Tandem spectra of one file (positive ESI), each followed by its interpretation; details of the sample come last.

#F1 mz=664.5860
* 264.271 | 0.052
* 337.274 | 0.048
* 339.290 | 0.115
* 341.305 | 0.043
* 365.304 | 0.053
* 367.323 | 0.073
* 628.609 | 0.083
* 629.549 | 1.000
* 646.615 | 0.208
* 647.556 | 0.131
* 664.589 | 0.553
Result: Tentative composition C41H78NO5+. Observed at 492 s.
Annotated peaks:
m/z 664.589 C41H78NO5+ precursor
m/z 629.549 C41H73O4+
m/z 367.323 C23H43O3+
m/z 365.304 C23H41O3+
m/z 341.305 C21H41O3+
m/z 339.290 C21H39O3+
m/z 337.274 C21H37O3+

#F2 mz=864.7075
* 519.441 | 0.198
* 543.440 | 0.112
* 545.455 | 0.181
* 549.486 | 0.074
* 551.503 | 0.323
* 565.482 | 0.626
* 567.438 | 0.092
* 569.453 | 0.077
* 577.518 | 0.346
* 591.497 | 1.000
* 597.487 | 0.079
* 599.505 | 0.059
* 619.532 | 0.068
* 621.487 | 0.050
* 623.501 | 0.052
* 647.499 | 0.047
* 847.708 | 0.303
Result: Ion formula C55H94NO6+; adduct and structure open. Likely class: Glycerolipids. (p = 0.99). Observed at 567 s.
Annotated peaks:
m/z 847.708 C55H93NO5+•
m/z 623.501 C41H67O4+
m/z 621.487 C41H65O4+
m/z 619.532 C39H71O5+
m/z 599.505 C39H67O4+
m/z 597.487 C39H65O4+
m/z 591.497 C37H67O5+
m/z 577.518 C37H69O4+
m/z 569.453 C37H61O4+
m/z 567.438 C37H59O4+
m/z 565.482 C35H65O5+
m/z 551.503 C35H67O4+
m/z 549.486 C35H65O4+
m/z 545.455 C35H61O4+
m/z 543.440 C35H59O4+
m/z 519.441 C33H59O4+

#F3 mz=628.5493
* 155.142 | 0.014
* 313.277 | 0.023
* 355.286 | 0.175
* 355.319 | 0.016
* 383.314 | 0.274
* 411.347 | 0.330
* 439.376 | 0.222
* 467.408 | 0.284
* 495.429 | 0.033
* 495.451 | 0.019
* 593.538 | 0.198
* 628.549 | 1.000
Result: Ion formula C37H74NO6+; adduct and structure open. Likely class: Glycerolipids. (p = 1.00). Observed at 495 s.
Annotated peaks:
m/z 628.549 C37H74NO6+ precursor
m/z 467.408 C29H55O4+
m/z 439.376 C27H51O4+
m/z 411.347 C25H47O4+
m/z 383.314 C23H43O4+
m/z 355.319 C22H43O3+
m/z 355.286 C21H39O4+

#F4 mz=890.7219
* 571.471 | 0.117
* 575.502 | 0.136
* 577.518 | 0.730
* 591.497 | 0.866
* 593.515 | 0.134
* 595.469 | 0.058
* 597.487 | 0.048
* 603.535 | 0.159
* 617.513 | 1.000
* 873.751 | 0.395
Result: Tentative composition C57H96NO6+. Observed at 570 s.
Annotated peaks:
m/z 617.513 C39H69O5+
m/z 603.535 C39H71O4+
m/z 597.487 C39H65O4+
m/z 595.469 C39H63O4+
m/z 593.515 C37H69O5+
m/z 591.497 C37H67O5+
m/z 577.518 C37H69O4+
m/z 575.502 C37H67O4+
m/z 571.471 C37H63O4+

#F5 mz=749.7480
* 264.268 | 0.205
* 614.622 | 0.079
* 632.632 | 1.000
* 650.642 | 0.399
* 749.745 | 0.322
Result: [M+NH4]+ of Cer 48:2;O2, C48H93NO3. (p = 0.91). Observed at 533 s.
Annotated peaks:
m/z 749.745 C48H97N2O3+ precursor
m/z 650.642 C42H84NO3+
m/z 632.632 C42H82NO2+
m/z 264.268 C18H34N+

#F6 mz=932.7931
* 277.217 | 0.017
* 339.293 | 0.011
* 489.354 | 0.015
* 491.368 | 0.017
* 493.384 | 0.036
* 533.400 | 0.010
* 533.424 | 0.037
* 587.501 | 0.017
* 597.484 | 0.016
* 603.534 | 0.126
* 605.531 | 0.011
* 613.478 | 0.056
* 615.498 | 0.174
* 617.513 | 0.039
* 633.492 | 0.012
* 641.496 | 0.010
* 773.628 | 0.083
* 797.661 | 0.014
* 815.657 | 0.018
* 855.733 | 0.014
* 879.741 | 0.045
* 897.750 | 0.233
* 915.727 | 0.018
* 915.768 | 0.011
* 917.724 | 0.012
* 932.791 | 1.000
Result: Tentative composition C57H106NO8+. Observed at 532 s.
Annotated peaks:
m/z 932.791 C57H106NO8+ precursor
m/z 915.768 C57H103O8+
m/z 897.750 C57H101O7+
m/z 879.741 C57H99O6+
m/z 773.628 C48H85O7+
m/z 641.496 C37H69O8+
m/z 617.513 C39H69O5+
m/z 615.498 C39H67O5+
m/z 603.534 C39H71O4+
m/z 587.501 C38H67O4+
m/z 493.384 C37H49+
m/z 491.368 C37H47+
m/z 489.354 C37H45+
m/z 277.217 C18H29O2+

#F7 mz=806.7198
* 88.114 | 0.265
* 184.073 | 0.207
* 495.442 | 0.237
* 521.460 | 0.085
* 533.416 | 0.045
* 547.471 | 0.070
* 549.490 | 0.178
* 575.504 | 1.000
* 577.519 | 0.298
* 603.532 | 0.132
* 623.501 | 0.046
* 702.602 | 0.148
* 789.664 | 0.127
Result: Ion formula C50H96NO6+; adduct and structure open. Likely class: Glycerolipids. (p = 0.98). Observed at 555 s.
Annotated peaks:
m/z 603.532 C39H71O4+
m/z 577.519 C37H69O4+
m/z 575.504 C37H67O4+
m/z 549.490 C35H65O4+
m/z 547.471 C35H63O4+
m/z 495.442 C31H59O4+
m/z 184.073 C9H12O4+•

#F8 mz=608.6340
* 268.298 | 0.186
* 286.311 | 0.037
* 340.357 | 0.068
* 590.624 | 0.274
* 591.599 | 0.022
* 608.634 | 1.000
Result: C40H82NO2+; most likely C40H81NO2 as [M+H]+. No structure assigned. Likely class: Fatty Acyls. (p = 1.00). Observed at 535 s.
Ranked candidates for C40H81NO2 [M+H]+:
N-[(2S,3R)-3-hydroxyoctadecan-2-yl]docosanamide, CCCCCCCCCCCCCCCCCCCCCC(=O)NC(C)C(O)CCCCCCCCCCCCCCC (0.30)
CCCCCCCCCCCCCCCCCCCCCC(=O)NC(CO)CCCCCCCCCCCCCCCC (in silico) (0.05)
something else (0.65)
Annotated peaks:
m/z 608.634 C40H82NO2+ precursor
m/z 590.624 C40H80NO+
m/z 340.357 C22H46NO+
m/z 286.311 C18H40NO+
m/z 268.298 C18H38N+

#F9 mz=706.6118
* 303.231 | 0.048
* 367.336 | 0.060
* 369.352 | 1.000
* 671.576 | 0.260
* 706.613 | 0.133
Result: Ion formula C47H80NO3+; adduct and structure open. Likely class: Steroids and steroid derivatives. (p = 1.00). Observed at 551 s.
Annotated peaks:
m/z 706.613 C47H80NO3+ precursor
m/z 671.576 C47H75O2+
m/z 369.352 C27H45+
m/z 367.336 C27H43+
m/z 303.231 C20H31O2+

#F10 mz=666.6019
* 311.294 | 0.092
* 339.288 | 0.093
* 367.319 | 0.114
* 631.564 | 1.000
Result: C41H80NO5+; most likely C41H76O5 as [M+NH4]+. No structure assigned. Likely class: Glycerolipids. (p = 0.99). Observed at 511 s.
Annotated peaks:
m/z 631.564 C41H75O4+
m/z 367.319 C23H43O3+
m/z 339.288 C21H39O3+
m/z 311.294 C20H39O2+

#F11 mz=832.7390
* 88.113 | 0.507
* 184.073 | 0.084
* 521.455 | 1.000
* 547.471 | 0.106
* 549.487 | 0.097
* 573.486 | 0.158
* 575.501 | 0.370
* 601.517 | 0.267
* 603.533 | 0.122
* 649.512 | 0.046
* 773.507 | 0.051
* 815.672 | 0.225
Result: Ion formula C52H98NO6+; adduct and structure open. Likely class: Glycerolipids. (p = 0.97). Observed at 560 s.
Annotated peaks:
m/z 603.533 C39H71O4+
m/z 601.517 C39H69O4+
m/z 575.501 C37H67O4+
m/z 573.486 C37H65O4+
m/z 549.487 C35H65O4+
m/z 547.471 C35H63O4+
m/z 521.455 C33H61O4+

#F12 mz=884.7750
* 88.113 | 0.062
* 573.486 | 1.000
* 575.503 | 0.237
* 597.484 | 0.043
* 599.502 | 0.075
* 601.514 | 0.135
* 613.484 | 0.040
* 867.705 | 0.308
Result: C56H102NO6+; most likely C56H98O6 as [M+NH4]+. No structure assigned. Likely class: Glycerolipids. (p = 0.99). Observed at 567 s.
Annotated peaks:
m/z 613.484 C39H65O5+
m/z 599.502 C39H67O4+
m/z 575.503 C37H67O4+
m/z 573.486 C37H65O4+

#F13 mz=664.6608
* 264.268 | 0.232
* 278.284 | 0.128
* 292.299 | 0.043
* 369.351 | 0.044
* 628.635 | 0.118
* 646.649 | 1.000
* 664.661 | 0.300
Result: Ion formula C43H86NO3+; adduct and structure open. Likely class: Sphingolipids. (p = 1.00). Observed at 543 s.
Annotated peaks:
m/z 664.661 C43H86NO3+ precursor
m/z 646.649 C43H84NO2+
m/z 628.635 C43H82NO+
m/z 292.299 C20H38N+
m/z 278.284 C19H36N+
m/z 264.268 C18H34N+

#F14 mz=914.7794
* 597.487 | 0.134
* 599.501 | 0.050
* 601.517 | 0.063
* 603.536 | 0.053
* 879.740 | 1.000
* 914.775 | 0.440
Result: C57H104NO7+; most likely C57H100O7 as [M+NH4]+. No structure assigned. Likely class: Glycerolipids. (p = 0.98). Observed at 547 s.
Annotated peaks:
m/z 914.775 C57H104NO7+ precursor
m/z 879.740 C57H99O6+
m/z 603.536 C39H71O4+
m/z 601.517 C39H69O4+
m/z 599.501 C39H67O4+
m/z 597.487 C39H65O4+

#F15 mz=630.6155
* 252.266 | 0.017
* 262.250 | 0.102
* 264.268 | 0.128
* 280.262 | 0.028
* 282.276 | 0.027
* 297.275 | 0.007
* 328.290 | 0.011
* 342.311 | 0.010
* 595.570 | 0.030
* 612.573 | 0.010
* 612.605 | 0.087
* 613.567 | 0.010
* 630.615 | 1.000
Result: Level 4: C42H80NO2+. Observed at 510 s.
Annotated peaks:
m/z 630.615 C42H80NO2+ precursor
m/z 612.605 C42H78NO+
m/z 280.262 C18H34NO+
m/z 264.268 C18H34N+

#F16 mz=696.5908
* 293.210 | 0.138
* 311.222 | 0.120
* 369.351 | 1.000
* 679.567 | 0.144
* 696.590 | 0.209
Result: C45H78NO4+; most likely C45H74O4 as [M+NH4]+. No structure assigned. Likely class: Steroids and steroid derivatives. (p = 0.99). Observed at 525 s.
Annotated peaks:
m/z 696.590 C45H78NO4+ precursor
m/z 679.567 C45H75O4+
m/z 369.351 C27H45+
m/z 311.222 C18H31O4+
m/z 293.210 C18H29O3+

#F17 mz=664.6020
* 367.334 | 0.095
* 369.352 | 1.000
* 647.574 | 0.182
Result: [M+NH4]+ of CE 18:3, C45H74O2 (rule-based lipid annotation). Observed at 556 s.
Annotated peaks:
m/z 647.574 C45H75O2+
m/z 369.352 C27H45+
m/z 367.334 C27H43+

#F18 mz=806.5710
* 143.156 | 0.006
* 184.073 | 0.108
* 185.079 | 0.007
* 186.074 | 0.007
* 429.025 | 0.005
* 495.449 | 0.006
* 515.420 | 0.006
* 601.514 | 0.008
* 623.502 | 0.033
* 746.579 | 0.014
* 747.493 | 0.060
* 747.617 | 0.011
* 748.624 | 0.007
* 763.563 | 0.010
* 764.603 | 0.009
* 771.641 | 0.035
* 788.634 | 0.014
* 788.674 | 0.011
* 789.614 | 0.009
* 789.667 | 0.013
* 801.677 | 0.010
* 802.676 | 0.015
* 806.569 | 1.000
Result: [M+H]+ of PC 38:6, C46H80NO8P. (p = 0.95). Observed at 498 s.
Annotated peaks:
m/z 806.569 C46H81NO8P+ precursor
m/z 763.563 C45H80O7P+
m/z 747.493 C43H72O8P+
m/z 515.420 C30H60O4P+
m/z 184.073 C5H15NO4P+

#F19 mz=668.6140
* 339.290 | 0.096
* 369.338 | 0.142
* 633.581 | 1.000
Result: C41H82NO5+; most likely C41H78O5 as [M+NH4]+. No structure assigned. Likely class: Glycerolipids. (p = 1.00). Observed at 536 s.
Annotated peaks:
m/z 633.581 C41H77O4+
m/z 369.338 C23H45O3+
m/z 339.290 C21H39O3+

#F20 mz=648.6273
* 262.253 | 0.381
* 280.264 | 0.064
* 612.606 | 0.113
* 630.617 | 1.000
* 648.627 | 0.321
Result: C42H82NO3+; most likely C42H81NO3 as [M+H]+. No structure assigned. Likely class: Sphingolipids. (p = 0.99). Observed at 516 s.
Annotated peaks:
m/z 648.627 C42H82NO3+ precursor
m/z 630.617 C42H80NO2+
m/z 612.606 C42H78NO+
m/z 280.264 C18H34NO+
m/z 262.253 C18H32N+

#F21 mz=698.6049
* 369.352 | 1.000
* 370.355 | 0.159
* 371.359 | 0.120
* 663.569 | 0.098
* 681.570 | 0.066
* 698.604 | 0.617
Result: C45H80NO4+; most likely C45H76O4 as [M+NH4]+. No structure assigned. Likely class: Steroids and steroid derivatives. (p = 0.93). Observed at 526 s.
Annotated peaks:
m/z 698.604 C45H80NO4+ precursor
m/z 663.569 C45H75O3+
m/z 369.352 C27H45+

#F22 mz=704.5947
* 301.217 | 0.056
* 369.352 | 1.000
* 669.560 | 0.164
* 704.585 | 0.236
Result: [M+NH4]+ of CE 20:5;O, C47H74O3. (p = 0.94). Observed at 536 s.
Annotated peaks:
m/z 669.560 C47H73O2+
m/z 369.352 C27H45+
m/z 301.217 C20H29O2+

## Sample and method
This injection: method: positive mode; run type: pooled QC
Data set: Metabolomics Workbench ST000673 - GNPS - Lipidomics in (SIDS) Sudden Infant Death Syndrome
